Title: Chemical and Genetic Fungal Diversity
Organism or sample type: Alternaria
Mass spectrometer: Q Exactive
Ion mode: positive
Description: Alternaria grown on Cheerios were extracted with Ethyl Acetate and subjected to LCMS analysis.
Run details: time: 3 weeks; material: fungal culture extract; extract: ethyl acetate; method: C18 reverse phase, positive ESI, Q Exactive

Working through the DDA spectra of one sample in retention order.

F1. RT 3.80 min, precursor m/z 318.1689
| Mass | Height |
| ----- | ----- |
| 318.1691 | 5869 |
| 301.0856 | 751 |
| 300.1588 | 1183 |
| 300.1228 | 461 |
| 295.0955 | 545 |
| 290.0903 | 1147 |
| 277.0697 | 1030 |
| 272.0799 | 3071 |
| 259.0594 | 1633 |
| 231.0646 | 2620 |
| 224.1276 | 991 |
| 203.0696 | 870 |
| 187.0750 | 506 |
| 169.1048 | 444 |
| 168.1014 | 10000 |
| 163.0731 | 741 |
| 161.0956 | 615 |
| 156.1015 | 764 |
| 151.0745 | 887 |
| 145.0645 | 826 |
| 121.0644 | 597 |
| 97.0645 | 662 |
Ion formula C18H24NO4+; adduct and structure open. Estimated probability 1.00.
Peak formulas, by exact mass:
  97.0645 = C6H9O+
  121.0644 = C8H9O+
  145.0645 = C10H9O+
  151.0745 = C9H11O2+
  156.1015 = C8H14NO2+
  161.0956 = C11H13O+
  168.1014 = C9H14NO2+
  187.0750 = C12H11O2+
  203.0696 = C12H11O3+
  224.1276 = C12H18NO3+ (C6H6O lost)
  231.0646 = C13H11O4+ (C5H13N lost)
  300.1588 = C18H22NO3+ (H2O lost)
  318.1691 = C18H24NO4+ (precursor)

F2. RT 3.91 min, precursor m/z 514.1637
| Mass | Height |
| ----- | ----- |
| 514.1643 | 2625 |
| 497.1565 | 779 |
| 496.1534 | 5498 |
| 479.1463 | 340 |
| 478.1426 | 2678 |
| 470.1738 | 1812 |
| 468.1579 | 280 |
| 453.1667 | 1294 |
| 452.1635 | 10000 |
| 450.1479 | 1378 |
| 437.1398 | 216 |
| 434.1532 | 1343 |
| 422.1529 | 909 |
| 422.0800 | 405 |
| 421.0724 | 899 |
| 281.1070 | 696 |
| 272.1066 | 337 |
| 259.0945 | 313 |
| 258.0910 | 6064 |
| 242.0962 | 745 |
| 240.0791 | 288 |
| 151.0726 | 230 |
Formula only (level 4): C23H21F2N7O5, [M+H]+.
Peak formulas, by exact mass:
  421.0724 = C21H11F2N4O4+ (C2H11N3O lost)
  422.1529 = C21H18F2N7O+ (C2H4O4 lost)
  434.1532 = C22H18F2N7O+ (CH4O4 lost)
  450.1479 = C22H18F2N7O2+ (CH2O2 + H2O lost)
  452.1635 = C22H20F2N7O2+ (CH2O3 lost)
  470.1738 = C22H22F2N7O3+ (CO2 lost)
  478.1426 = C23H18F2N7O3+ (2 H2O lost)
  496.1534 = C23H20F2N7O4+ (H2O lost)
  514.1643 = C23H22F2N7O5+ (precursor)

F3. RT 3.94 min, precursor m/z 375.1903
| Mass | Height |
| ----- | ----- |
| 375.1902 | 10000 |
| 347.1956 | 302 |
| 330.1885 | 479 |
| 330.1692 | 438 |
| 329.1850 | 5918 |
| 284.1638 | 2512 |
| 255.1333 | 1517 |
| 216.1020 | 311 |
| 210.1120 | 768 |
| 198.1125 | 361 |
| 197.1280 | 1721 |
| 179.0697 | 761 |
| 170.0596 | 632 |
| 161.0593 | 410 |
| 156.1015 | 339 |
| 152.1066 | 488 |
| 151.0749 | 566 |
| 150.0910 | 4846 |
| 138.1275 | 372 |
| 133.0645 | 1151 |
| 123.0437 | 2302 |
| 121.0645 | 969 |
Ion C20H27N2O5+, likely [M+H]+ of C20H26N2O5; structure open. Estimated probability 0.85.
Peak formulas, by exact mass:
  121.0645 = C8H9O+
  123.0437 = C7H7O2+
  133.0645 = C9H9O+
  138.1275 = C9H16N+
  150.0910 = C9H12NO+
  151.0749 = C9H11O2+
  152.1066 = C9H14NO+
  156.1015 = C8H14NO2+
  161.0593 = C10H9O2+
  170.0596 = C11H8NO+
  179.0697 = C10H11O3+
  197.1280 = C10H17N2O2+
  198.1125 = C10H16NO3+
  210.1120 = C11H16NO3+
  216.1020 = C13H14NO2+
  255.1333 = C12H19N2O4+
  284.1638 = C18H22NO2+ (C2H5NO3 lost)
  329.1850 = C19H25N2O3+ (CH2O2 lost)
  330.1692 = C19H24NO4+ (CH3NO lost)
  347.1956 = C19H27N2O4+ (CO lost)
  375.1902 = C20H27N2O5+ (precursor)

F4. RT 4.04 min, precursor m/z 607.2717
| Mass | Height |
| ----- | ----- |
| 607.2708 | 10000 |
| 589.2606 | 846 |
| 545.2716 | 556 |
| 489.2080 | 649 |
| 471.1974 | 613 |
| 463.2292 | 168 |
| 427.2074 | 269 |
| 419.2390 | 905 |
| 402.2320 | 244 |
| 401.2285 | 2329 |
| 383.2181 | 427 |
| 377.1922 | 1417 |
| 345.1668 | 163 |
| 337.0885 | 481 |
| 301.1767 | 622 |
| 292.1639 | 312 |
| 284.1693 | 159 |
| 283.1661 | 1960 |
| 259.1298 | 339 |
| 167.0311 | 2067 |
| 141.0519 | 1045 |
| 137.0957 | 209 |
Ion C29H44NaO12+, likely [M+Na]+ of C29H44O12; structure open. Estimated probability 0.99.
Peak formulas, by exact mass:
  137.0957 = C9H13O+
  141.0519 = C5H10NaO3+
  167.0311 = C6H8NaO4+
  259.1298 = C14H20NaO3+
  283.1661 = C17H24NaO2+
  301.1767 = C17H26NaO3+
  337.0885 = C14H18NaO8+
  345.1668 = C18H26NaO5+
  377.1922 = C19H30NaO6+
  383.2181 = C22H32NaO4+
  401.2285 = C22H34NaO5+
  419.2390 = C22H36NaO6+
  427.2074 = C23H32NaO6+
  463.2292 = C23H36NaO8+
  471.1974 = C24H32NaO8+
  489.2080 = C24H34NaO9+
  545.2716 = C28H42NaO9+ (CH2O3 lost)
  589.2606 = C29H42NaO11+ (H2O lost)
  607.2708 = C29H44NaO12+ (precursor)

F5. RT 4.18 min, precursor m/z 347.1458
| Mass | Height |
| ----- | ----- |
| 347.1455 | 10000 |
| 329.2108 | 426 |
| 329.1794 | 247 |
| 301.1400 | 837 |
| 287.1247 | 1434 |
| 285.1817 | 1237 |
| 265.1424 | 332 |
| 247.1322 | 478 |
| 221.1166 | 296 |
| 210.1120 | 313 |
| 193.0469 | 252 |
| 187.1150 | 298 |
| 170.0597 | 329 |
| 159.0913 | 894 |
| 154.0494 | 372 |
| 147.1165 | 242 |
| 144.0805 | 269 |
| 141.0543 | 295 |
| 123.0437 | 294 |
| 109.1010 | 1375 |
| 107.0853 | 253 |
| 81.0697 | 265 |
Ion C17H24NaO6+, likely [M+Na]+ of C17H24O6; structure open. Estimated probability 0.98.
Peak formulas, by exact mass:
  81.0697 = C6H9+
  107.0853 = C8H11+
  109.1010 = C8H13+
  123.0437 = C7H7O2+
  141.0543 = C7H9O3+
  147.1165 = C11H15+
  193.0469 = C8H10NaO4+
  221.1166 = C13H17O3+
  247.1322 = C15H19O3+
  265.1424 = C15H21O4+ (C2H3NaO2 lost)
  287.1247 = C15H20NaO4+ (C2H4O2 lost)
  301.1400 = C16H22NaO4+ (CH2O2 lost)
  347.1455 = C17H24NaO6+ (precursor)

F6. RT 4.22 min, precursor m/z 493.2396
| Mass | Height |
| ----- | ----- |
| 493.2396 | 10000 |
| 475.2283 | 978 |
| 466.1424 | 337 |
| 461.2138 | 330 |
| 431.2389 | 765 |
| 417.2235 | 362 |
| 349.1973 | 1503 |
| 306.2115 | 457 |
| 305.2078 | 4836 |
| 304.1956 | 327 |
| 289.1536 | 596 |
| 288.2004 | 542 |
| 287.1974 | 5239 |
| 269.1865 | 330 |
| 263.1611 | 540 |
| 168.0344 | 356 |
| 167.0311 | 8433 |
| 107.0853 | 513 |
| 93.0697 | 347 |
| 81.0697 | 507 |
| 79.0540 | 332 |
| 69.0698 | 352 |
Ion C24H38NaO9+, likely [M+Na]+ of C24H38O9; structure open. Estimated probability 0.99.
Peak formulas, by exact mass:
  69.0698 = C5H9+
  81.0697 = C6H9+
  93.0697 = C7H9+
  107.0853 = C8H11+
  167.0311 = C6H8NaO4+
  263.1611 = C14H24NaO3+
  287.1974 = C17H28NaO2+
  305.2078 = C17H30NaO3+
  349.1973 = C18H30NaO5+
  417.2235 = C22H34NaO6+ (C2H4O3 lost)
  431.2389 = C23H36NaO6+ (CH2O3 lost)
  475.2283 = C24H36NaO8+ (H2O lost)
  493.2396 = C24H38NaO9+ (precursor)

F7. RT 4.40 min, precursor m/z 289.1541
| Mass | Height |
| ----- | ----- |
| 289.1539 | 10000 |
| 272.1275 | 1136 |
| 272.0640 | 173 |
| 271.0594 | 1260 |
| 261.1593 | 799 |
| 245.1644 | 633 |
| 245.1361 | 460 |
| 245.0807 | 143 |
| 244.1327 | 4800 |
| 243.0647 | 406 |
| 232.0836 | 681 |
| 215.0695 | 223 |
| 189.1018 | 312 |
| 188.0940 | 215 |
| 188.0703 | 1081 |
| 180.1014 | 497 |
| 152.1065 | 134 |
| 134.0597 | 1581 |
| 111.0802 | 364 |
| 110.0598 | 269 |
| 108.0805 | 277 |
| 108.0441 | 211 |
Ion C16H21N2O3+, likely [M+H]+ of C16H20N2O3; structure open. Estimated probability 0.86.
Peak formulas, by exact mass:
  108.0441 = C6H6NO+
  108.0805 = C7H10N+
  110.0598 = C6H8NO+
  111.0802 = C7H11O+
  134.0597 = C8H8NO+
  180.1014 = C10H14NO2+
  188.0703 = C11H10NO2+
  189.1018 = C11H13N2O+
  215.0695 = C13H11O3+ (C3H10N2 lost)
  232.0836 = C12H12N2O3+•
  244.1327 = C15H18NO2+ (CH3NO lost)
  245.1644 = C15H21N2O+ (CO2 lost)
  261.1593 = C15H21N2O2+ (CO lost)
  272.1275 = C16H18NO3+ (NH3 lost)
  289.1539 = C16H21N2O3+ (precursor)

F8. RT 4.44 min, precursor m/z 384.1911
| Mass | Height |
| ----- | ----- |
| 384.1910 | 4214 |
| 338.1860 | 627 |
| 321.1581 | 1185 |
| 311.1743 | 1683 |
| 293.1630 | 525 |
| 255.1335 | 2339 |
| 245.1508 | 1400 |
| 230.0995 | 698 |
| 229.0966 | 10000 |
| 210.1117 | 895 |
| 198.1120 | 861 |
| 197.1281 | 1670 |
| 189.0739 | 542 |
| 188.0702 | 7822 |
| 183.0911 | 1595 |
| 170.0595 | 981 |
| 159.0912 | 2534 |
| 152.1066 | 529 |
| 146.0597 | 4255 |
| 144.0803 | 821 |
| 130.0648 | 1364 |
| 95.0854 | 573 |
Ion C21H26N3O4+, likely [M+H]+ of C21H25N3O4; structure open. Estimated probability 0.93.
Peak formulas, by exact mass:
  95.0854 = C7H11+
  130.0648 = C9H8N+
  144.0803 = C10H10N+
  146.0597 = C9H8NO+
  152.1066 = C9H14NO+
  159.0912 = C10H11N2+
  170.0595 = C11H8NO+
  183.0911 = C12H11N2+
  188.0702 = C11H10NO2+
  197.1281 = C10H17N2O2+
  198.1120 = C10H16NO3+
  210.1117 = C11H16NO3+
  229.0966 = C13H13N2O2+
  245.1508 = C14H19N3O+•
  255.1335 = C12H19N2O4+
  293.1630 = C19H21N2O+ (C2H5NO3 lost)
  311.1743 = C19H23N2O2+ (C2H3NO2 lost)
  321.1581 = C20H21N2O2+ (CH5NO2 lost)
  338.1860 = C20H24N3O2+ (CH2O2 lost)
  384.1910 = C21H26N3O4+ (precursor)

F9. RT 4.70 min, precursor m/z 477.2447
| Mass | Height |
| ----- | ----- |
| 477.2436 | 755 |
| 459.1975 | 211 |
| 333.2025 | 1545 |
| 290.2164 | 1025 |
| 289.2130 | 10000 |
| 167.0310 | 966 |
Ion C24H38NaO8+, likely [M+Na]+ of C24H38O8; structure open. Estimated probability 0.97.
Peak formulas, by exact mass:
  167.0310 = C6H8NaO4+
  289.2130 = C17H30NaO2+
  333.2025 = C18H30NaO4+
  477.2436 = C24H38NaO8+ (precursor)

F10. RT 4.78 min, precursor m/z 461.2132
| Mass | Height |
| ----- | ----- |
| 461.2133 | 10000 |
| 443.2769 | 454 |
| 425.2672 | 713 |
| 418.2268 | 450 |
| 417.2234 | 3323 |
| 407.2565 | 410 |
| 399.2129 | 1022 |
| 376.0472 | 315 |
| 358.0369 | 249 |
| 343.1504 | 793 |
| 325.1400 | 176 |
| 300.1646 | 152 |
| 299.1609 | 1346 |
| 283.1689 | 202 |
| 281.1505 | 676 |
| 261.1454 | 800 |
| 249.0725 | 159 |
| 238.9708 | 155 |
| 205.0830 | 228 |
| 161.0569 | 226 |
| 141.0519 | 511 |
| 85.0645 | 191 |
Ion C23H34NaO8+, likely [M+Na]+ of C23H34O8; structure open. Estimated probability 0.99.
Structure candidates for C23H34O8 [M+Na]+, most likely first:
  9% Ascospiroketal B, CC(CC=CC=CC1CCC2(CC3OC(=O)C(C)(CO)C3O2)O1)OC(=O)C(C)C(C)O
  7% Ascospiroketal A, CC(CC=CC=CC1CCC2(CC3OCC(C)(C(=O)O)C3O2)O1)OC(=O)C(C)C(C)O
  84% none of these
Peak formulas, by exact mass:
  85.0645 = C5H9O+
  141.0519 = C5H10NaO3+
  161.0569 = C8H10NaO2+
  205.0830 = C10H14NaO3+
  249.0725 = C11H14NaO5+
  261.1454 = C14H22NaO3+
  281.1505 = C17H22NaO2+
  283.1689 = C19H23O2+
  299.1609 = C17H24NaO3+
  325.1400 = C18H22NaO4+
  343.1504 = C18H24NaO5+
  399.2129 = C22H32NaO5+ (CH2O3 lost)
  417.2234 = C22H34NaO6+ (CO2 lost)
  461.2133 = C23H34NaO8+ (precursor)

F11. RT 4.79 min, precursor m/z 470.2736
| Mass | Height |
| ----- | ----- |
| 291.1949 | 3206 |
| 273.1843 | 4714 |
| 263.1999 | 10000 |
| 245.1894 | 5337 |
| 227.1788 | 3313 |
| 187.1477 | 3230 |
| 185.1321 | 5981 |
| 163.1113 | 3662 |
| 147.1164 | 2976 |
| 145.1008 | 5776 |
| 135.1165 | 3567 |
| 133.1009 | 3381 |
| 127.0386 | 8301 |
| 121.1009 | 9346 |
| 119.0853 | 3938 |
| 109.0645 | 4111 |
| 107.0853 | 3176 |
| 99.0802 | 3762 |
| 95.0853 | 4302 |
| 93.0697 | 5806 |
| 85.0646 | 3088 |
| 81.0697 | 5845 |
Ion C24H40NO8+, likely [M+NH4]+ of C24H36O8; structure open. Estimated probability 0.99.
Peak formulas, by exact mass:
  81.0697 = C6H9+
  85.0646 = C5H9O+
  93.0697 = C7H9+
  95.0853 = C7H11+
  99.0802 = C6H11O+
  107.0853 = C8H11+
  109.0645 = C7H9O+
  119.0853 = C9H11+
  121.1009 = C9H13+
  127.0386 = C6H7O3+
  133.1009 = C10H13+
  135.1165 = C10H15+
  145.1008 = C11H13+
  147.1164 = C11H15+
  163.1113 = C11H15O+
  185.1321 = C14H17+
  187.1477 = C14H19+
  227.1788 = C17H23+
  245.1894 = C17H25O+
  263.1999 = C17H27O2+
  273.1843 = C18H25O2+
  291.1949 = C18H27O3+

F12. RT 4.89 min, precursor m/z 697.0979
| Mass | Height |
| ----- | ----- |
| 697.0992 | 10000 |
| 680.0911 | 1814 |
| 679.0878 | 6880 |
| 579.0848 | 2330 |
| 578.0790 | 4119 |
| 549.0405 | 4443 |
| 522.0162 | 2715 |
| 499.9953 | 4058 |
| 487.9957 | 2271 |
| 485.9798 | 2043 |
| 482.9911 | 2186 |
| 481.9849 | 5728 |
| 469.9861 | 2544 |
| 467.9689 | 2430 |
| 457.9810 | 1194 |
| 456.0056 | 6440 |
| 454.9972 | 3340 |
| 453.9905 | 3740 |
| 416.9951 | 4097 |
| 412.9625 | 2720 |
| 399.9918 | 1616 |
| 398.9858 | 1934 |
Ion C20H22FN8O19+; neutral C20H21FN8O19, RDBE 14; structure open.
Peak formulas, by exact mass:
  679.0878 = C20H20FN8O18+ (H2O lost)
  697.0992 = C20H22FN8O19+ (precursor)
